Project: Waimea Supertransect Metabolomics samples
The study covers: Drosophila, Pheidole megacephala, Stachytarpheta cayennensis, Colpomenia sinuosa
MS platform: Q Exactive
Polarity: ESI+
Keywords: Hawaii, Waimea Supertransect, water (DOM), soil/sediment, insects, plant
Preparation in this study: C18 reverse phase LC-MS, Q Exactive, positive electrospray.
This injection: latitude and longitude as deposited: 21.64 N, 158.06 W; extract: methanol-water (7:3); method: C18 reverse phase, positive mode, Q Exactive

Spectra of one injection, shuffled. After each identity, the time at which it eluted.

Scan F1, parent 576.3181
  193.0863 <100%> (C11H13O3+)
  161.0600 <49%> (C10H9O2+)
  179.0707 <26%> (C10H11O3+)
  291.1017 <18%> (C19H15O3+)
  163.0755 <17%> (C10H11O2+)
  133.0650 <15%> (C9H9O+)
  393.1700 <14%>
  323.1284 <8%>
  105.0704 <7%> (C8H9+)
  147.0442 <6%> (C9H7O2+)
  199.0754 <6%> (C13H11O2+)
  131.0497 <6%> (C9H7O+)
  137.0602 <5%> (C8H9O2+)
  103.0547 <3%>
  85.0654 <3%>
  309.6916 <3%>
  259.0749 <2%>
  175.0761 <2%>
Scan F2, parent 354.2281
  354.2279 <100%> (C19H32NO5+ precursor)
  336.2173 <81%> (C19H30NO4+)
  318.2067 <53%> (C19H28NO3+)
  132.0658 <51%> (C5H10NO3+)
  172.0969 <10%> (C8H14NO3+)
  91.0549 <8%> (C7H7+)
  117.0701 <6%> (C9H9+)
  300.1967 <4%> (C19H26NO2+)
  129.0704 <3%>
  131.0858 <2%>
  186.1129 <2%>
  244.1711 <2%>
  114.0555 <2%>
  282.1852 <2%>
  90.0557 <2%>
  143.0855 <2%>
Scan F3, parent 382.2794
  115.0758 <100%> (C6H11O2+)
  117.0915 <39%> (C6H13O2+)
  97.0654 <21%> (C6H9O+)
  175.1337 <11%> (C9H19O3+)
  173.1180 <6%> (C9H17O3+)
  331.3417 <5%>
  292.7885 <5%>
  231.1603 <5%>
  338.2375 <5%>
  153.0294 <5%>
  127.9359 <4%>
  194.8276 <4%>
  87.0812 <4%> (C5H11O+)
Scan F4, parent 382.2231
  346.2019 <100%> (C20H28NO4+)
  382.2229 <74%> (C20H32NO6+ precursor)
  364.2121 <53%> (C20H30NO5+)
  328.1910 <21%> (C20H26NO3+)
  110.0605 <18%> (C6H8NO+)
  91.0549 <17%> (C7H7+)
  172.0969 <10%> (C8H14NO3+)
  129.0704 <8%> (C10H9+)
  310.1802 <8%> (C20H24NO2+)
  176.0923 <8%> (C7H14NO4+)
  201.1279 <7%> (C14H17O+)
  117.0704 <7%> (C9H9+)
  146.0817 <7%> (C6H12NO3+)
  157.1013 <7%> (C12H13+)
  140.0710 <6%> (C7H10NO2+)
  334.2023 <6%> (C19H28NO4+)
  316.1913 <6%> (C19H26NO3+)
  158.0818 <6%> (C7H12NO3+)
  124.0764 <6%> (C7H10NO+)
  131.0861 <5%> (C10H11+)
  128.0708 <5%> (C6H10NO2+)
  155.0860 <5%> (C12H11+)
  280.1701 <5%> (C19H22NO+)
  364.2564 <4%>
  144.0658 <4%> (C6H10NO3+)
  298.1815 <4%> (C19H24NO2+)
  108.0814 <4%> (C7H10N+)
  98.0606 <4%> (C5H8NO+)
  309.8772 <4%>
  107.0496 <3%>
  94.0657 <3%>
  352.2123 <3%>
  175.1128 <3%>
  156.1021 <3%>
  95.0862 <3%>
  138.0920 <3%>
Scan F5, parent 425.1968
  291.1020 <100%> (C19H15O3+)
  137.0600 <85%> (C8H9O2+)
  161.0600 <56%> (C10H9O2+)
  323.1283 <30%> (C20H19O4+)
  231.0809 <29%> (C17H11O+)
  259.0753 <24%>
  260.0832 <21%> (C18H12O2+•)
  263.1068 <20%> (C18H15O2+)
  276.0780 <15%> (C18H12O3+•)
  199.0762 <15%> (C13H11O2+)
  90.9773 <12%>
  248.0839 <11%> (C17H12O2+•)
  220.9349 <8%>
  203.0862 <8%> (C16H11+)
  133.0650 <7%> (C9H9O+)
  232.0886 <7%>
  105.0703 <6%> (C8H9+)
  292.1093 <5%>
  295.1328 <4%> (C19H19O3+)
  309.6705 <4%>
  393.1721 <4%> (C24H25O5+)
  288.9232 <4%>
  122.0370 <3%>
  293.0825 <3%>
  81.0709 <3%>
  92.9224 <3%>
Scan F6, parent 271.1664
  271.1669 <100%> (C14H19N6+ precursor)
  230.1404 <29%> (C12H16N5+)
  124.0873 <28%> (C6H10N3+)
  148.0871 <28%> (C8H10N3+)
  213.1138 <25%> (C12H13N4+)
  189.1137 <21%> (C10H13N4+)
  84.9604 <15%>
  254.1405 <13%> (C14H16N5+)
  191.9141 <12%>
  247.9038 <12%>
  219.9092 <11%>
  172.0871 <6%> (C10H10N3+)
  265.9142 <6%>
  173.9036 <5%>
  237.9189 <5%>
  107.0607 <4%> (C6H7N2+)
  209.9249 <3%>
  219.8870 <3%>
  229.8917 <3%>
  163.9185 <3%>
  206.9285 <2%>
  201.8985 <2%>
  247.8786 <2%>
  145.9086 <2%>
  123.0919 <1%>
  116.9721 <1%>
  188.9185 <1%>
  83.0612 <1%>
  231.1238 <1%>
  229.1193 <1%>
  102.9708 <1%>
  224.9001 <1%>
  224.9386 <1%>
  181.9302 <1%>
  118.9680 <1%>
  206.8889 <1%>

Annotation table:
F1 (576.3181): Ion C31H46NO9+, likely [M+NH4]+ of C31H42O9; structure open. Retention 7.0 min.
Ranked candidates for C31H42O9 [M+NH4]+: COc1cc(C(OC)C(COC(=O)CC(C)C)Oc2ccc(C=CCOC(=O)CC(C)C)cc2OC)ccc1O: 13%; not listed: 87%
F2 (354.2281): Ion C19H32NO5+, likely [M+H]+ of C19H31NO5; structure open. Likely class: Benzene and substituted derivatives. (p = 1.00). Retention 2.9 min.
F3 (382.2794): Ion C18H40NO7+, likely [M+NH4]+ of C18H36O7; structure open. Likely class: Organooxygen compounds. (p = 0.98). Retention 4.0 min.
Ranked candidates for C18H36O7 [M+NH4]+: CC(O)COC(C)COC(C)COC(C)COC(C)COCC1CO1 (in silico): 7%; CC(O)COC(C)COCC(C)OCC(C)OCC1COC(C)(C)O1: 4%; CC(=O)COCC(C)OCC(C)OCC(C)OCC(C)OCC(C)O (in silico): 3%; not listed: 86%
F4 (382.2231): The ion is C20H32NO6+. (p = 0.99). Retention 3.0 min.
F5 (425.1968): The ion is C25H29O6+. Likely class: 2-arylbenzofuran flavonoids. (p = 0.99). Retention 7.0 min.
F6 (271.1664): The ion is C14H19N6+. Another ion of the same compound would help confirm this. (p = 0.96). Retention 14.1 min.
